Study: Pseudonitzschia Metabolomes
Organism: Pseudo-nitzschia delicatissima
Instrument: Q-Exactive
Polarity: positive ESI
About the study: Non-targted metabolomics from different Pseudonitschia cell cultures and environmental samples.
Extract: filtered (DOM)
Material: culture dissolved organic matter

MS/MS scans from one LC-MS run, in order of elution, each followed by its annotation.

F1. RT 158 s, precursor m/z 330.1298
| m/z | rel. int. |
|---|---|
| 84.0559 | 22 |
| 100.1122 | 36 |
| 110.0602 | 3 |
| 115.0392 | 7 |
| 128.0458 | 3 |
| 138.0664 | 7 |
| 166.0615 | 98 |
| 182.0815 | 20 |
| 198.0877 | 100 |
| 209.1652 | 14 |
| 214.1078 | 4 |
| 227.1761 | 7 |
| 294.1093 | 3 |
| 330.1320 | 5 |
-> C13H20N3O7+; most likely C13H19N3O7 as [M+H]+. No structure assigned. (p = 0.97).
Annotated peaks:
  84.0559 C3H6N3+
  100.1122 C6H14N+
  115.0392 C5H7O3+
  138.0664 C6H8N3O+
  166.0615 C7H8N3O2+
  182.0815 C9H12NO3+
  198.0877 C8H12N3O3+
  214.1078 C10H16NO4+
  330.1320 precursor

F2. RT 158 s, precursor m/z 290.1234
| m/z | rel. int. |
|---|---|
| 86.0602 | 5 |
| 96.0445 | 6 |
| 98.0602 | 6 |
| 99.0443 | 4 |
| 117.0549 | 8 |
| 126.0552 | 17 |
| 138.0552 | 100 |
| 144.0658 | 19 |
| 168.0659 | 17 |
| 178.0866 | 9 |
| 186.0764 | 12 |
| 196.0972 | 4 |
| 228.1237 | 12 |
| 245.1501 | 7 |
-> Ion formula probably C12H20NO7+. (p = 0.84).
Annotated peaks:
  86.0602 C4H8NO+
  96.0445 C5H6NO+
  98.0602 C5H8NO+
  99.0443 C5H7O2+
  117.0549 C5H9O3+
  126.0552 C6H8NO2+
  138.0552 C7H8NO2+
  144.0658 C6H10NO3+
  168.0659 C8H10NO3+
  178.0866 C10H12NO2+
  186.0764 C8H12NO4+
  196.0972 C10H14NO3+ (C2H6O4 lost)
  228.1237 C11H18NO4+ (CH2O3 lost)

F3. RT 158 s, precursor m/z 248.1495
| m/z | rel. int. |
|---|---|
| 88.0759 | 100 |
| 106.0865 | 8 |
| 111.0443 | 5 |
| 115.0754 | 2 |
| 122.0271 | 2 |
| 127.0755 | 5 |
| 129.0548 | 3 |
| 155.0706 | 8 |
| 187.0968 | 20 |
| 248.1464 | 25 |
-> C11H22NO5+; most likely C11H21NO5 as [M+H]+. No structure assigned. (p = 0.78).
Ranked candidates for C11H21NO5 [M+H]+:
  O=C(O)CCCCCC(=O)OCCNCCO (in silico), p=0.19
  7-[bis(2-hydroxyethyl)amino]-7-oxoheptanoic acid, O=C(O)CCCCCC(=O)N(CCO)CCO, p=0.07
  other, p=0.74
Annotated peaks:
  88.0759 C4H10NO+
  106.0865 C4H12NO2+
  111.0443 C6H7O2+
  127.0755 C7H11O2+
  155.0706 C8H11O3+ (C3H11NO2 lost)
  187.0968 C9H15O4+ (C2H7NO lost)
